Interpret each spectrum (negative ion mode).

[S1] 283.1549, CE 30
strong (>30%): 239.1646 [C14H23O3- (CO2 lost)] 99.0449 [C5H7O2- (C10H16O3 lost)] 83.0501 [C5H7O-]
-> Composition C15H23O5-; not identified further. RT = 8.7 min

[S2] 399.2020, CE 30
strong (>30%): 145.1064 59.0139 [C2H3O2-]
medium (5-30%): 259.0727 203.1615 87.0091 [C3H3O3-]
-> Composition C20H31O8-; not identified further. RT = 8.7 min

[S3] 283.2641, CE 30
strong (>30%): 283.2641 [C18H35O2- precursor]
weak (<5%): 239.1649 99.0449 [C5H7O2- (C13H28 lost)] 83.0500 [C5H7O-] 81.0345 [C5H5O-] 57.0344 [C3H5O-]
-> Ion C18H35O2-, likely [M-H]- of C18H36O2; structure open. RT = 8.7 min

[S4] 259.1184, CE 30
strong (>30%): 259.1191 [C12H19O6- precursor] 87.0087 [C3H3O3- (C9H16O3 lost)] 59.0137 [C2H3O2-]
medium (5-30%): 153.0917 [C9H13O2- (C3H6O4 lost)] 143.0718 [C7H11O3- (C5H8O3 lost)] 111.0818 [C7H11O- (C5H8O5 lost)] 99.0447 [C5H7O2- (C7H12O4 lost)]
-> Composition C12H19O6-; not identified further. RT = 8.7 min

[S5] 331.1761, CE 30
strong (>30%): 59.0138 [C2H3O2-]
medium (5-30%): 271.1204 269.0859 183.1021 [C10H15O3- (C6H12O4 lost)] 155.2038 99.0456 [C5H7O2-] 90.9745 87.0088 [C3H3O3-]
-> Composition C16H27O7-; not identified further. RT = 8.7 min

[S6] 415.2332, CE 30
strong (>30%): 59.0139 [C2H3O2-]
medium (5-30%): 415.2307 [C21H35O8- precursor] 154.1727 87.0086 [C3H3O3-] 86.8864 57.0347 [C3H5O-]
-> Composition C21H35O8-; not identified further. RT = 8.7 min

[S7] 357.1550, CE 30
strong (>30%): 143.0719 [C7H11O3-] 97.0652 [C6H9O-] 87.0088 [C3H3O3-] 59.0139 [C2H3O2-]
medium (5-30%): 324.8560 134.9769
-> Composition C17H25O8-; not identified further. RT = 8.7 min

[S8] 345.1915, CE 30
strong (>30%): 59.0138 [C2H3O2-]
medium (5-30%): 261.1416 97.0658 [C6H9O-] 96.0320 87.0085 [C3H3O3-] 57.0345 [C3H5O-]
-> Composition C17H29O7-; not identified further. RT = 8.7 min

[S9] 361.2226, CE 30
strong (>30%): 59.0138 [C2H3O2-]
medium (5-30%): 333.2517 301.1671 300.9638 87.0092 [C3H3O3-] 73.0292 [C3H5O2-]
-> Composition C18H33O7-; not identified further. RT = 8.7 min

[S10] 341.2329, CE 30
strong (>30%): 341.2336 [C19H33O5- precursor] 87.0086 [C3H3O3-]
medium (5-30%): 239.2708 59.0138 [C2H3O2-]
-> Composition C19H33O5-; not identified further. RT = 8.7 min

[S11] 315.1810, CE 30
strong (>30%): 315.1822 [C16H27O6- precursor] 59.0139 [C2H3O2-]
medium (5-30%): 87.0088 [C3H3O3-]
-> Composition C16H27O6-; not identified further. RT = 8.7 min

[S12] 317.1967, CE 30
strong (>30%): 99.0454 [C5H7O2-] 87.0087 [C3H3O3-] 59.0139 [C2H3O2-]
medium (5-30%): 317.2009 285.0392 143.0717 [C7H11O3- (C9H18O3 lost)] 113.0612 [C6H9O2-] 110.8685 57.0347 [C3H5O-]
-> Composition C16H29O6-; not identified further. RT = 8.7 min

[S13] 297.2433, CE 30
strong (>30%): 297.2433 [C18H33O3- precursor]
weak (<5%): 279.2339 [C18H31O2- (H2O lost)] 279.1970 253.2540 [C17H33O- (CO2 lost)] 253.2168 [C16H29O2- (C2H4O lost)] 253.1808 [C15H25O3- (C3H8 lost)] 253.1449 215.0920 139.0762 [C8H11O2- (C10H22O lost)] 127.0398 [C6H7O3- (C12H26 lost)] 121.0292 113.0605 [C6H9O2- (C12H24O lost)] 111.0814 [C7H11O- (C11H22O2 lost)] 111.0448 [C6H7O2- (C12H26O lost)] 99.0450 [C5H7O2- (C13H26O lost)] 97.0659 [C6H9O-] 87.0085 [C3H3O3-] 83.0502 [C5H7O-] 73.0293 [C3H5O2-] 59.0138 [C2H3O2-] 57.0345 [C3H5O-]
-> Composition C18H33O3-; not identified further. Possibly formed in the source. RT = 8.8 min

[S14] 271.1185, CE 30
strong (>30%): 271.1196 [C13H19O6- precursor] 213.1495 87.0088 [C3H3O3- (C10H16O3 lost)] 59.0140 [C2H3O2-] 57.0346 [C3H5O-]
medium (5-30%): 249.8416 141.0583
-> Composition C13H19O6-; not identified further. RT = 8.8 min

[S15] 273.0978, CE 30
strong (>30%): 273.0995 [C12H17O7- precursor] 213.0769 [C10H13O5- (C2H4O2 lost)] 87.0088 [C3H3O3- (C9H14O4 lost)] 59.0136 [C2H3O2-]
medium (5-30%): 169.0867 [C9H13O3- (C3H4O4 lost)] 84.8937 60.0117
-> Composition C12H17O7-; not identified further. RT = 8.8 min

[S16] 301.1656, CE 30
strong (>30%): 301.1657 [C15H25O6- precursor] 87.0090 [C3H3O3-] 59.0137 [C2H3O2-]
medium (5-30%): 295.9964 229.1751 150.9565 141.0925 [C8H13O2- (C7H12O4 lost)] 113.0611 [C6H9O2- (C9H16O4 lost)] 91.9393 87.0448 [C4H7O2-]
-> Composition C15H25O6-; not identified further. RT = 8.8 min

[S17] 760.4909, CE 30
strong (>30%): 305.2484 [C20H33O2-] 303.2333 [C20H31O2-] 301.2169 [C20H29O2-] 279.2327 [C18H31O2-] 277.2174 [C18H29O2-]
medium (5-30%): 476.2782 [C23H43NO7P-] 366.9024 362.3931 325.2622 318.8133 307.2646 [C20H35O2-] 306.2521 304.2364 302.2210 294.2168 293.2121 [C18H29O3-] 257.2280 [C19H29-] 140.0123 [C2H7NO4P-] 92.0861
-> PE 38:7, C43H72NO8P, [M-H]-; phosphatidylethanolamine by its class-specific fragments. RT = 8.8 min

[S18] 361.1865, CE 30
strong (>30%): 59.0138 [C2H3O2-]
medium (5-30%): 301.1666 [C15H25O6- (C2H4O2 lost)] 113.0610 [C6H9O2-] 99.0452 [C5H7O2-] 97.0657 [C6H9O-] 57.0345 [C3H5O-]
-> Composition C17H29O8-; not identified further. RT = 8.8 min

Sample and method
Species: Caenorhabditis elegans
Mass spectrometer: Thermo Orbitrap ID-X Tribrid
Time: day 1 adult
Genotype: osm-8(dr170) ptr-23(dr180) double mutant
Medium: NGM plates with OP50, 51 mM NaCl
Method: negative mode lipidomics, C18
Material: whole worms (day 1 adults)
Run details: sample source: C.Elegans tissue
Project: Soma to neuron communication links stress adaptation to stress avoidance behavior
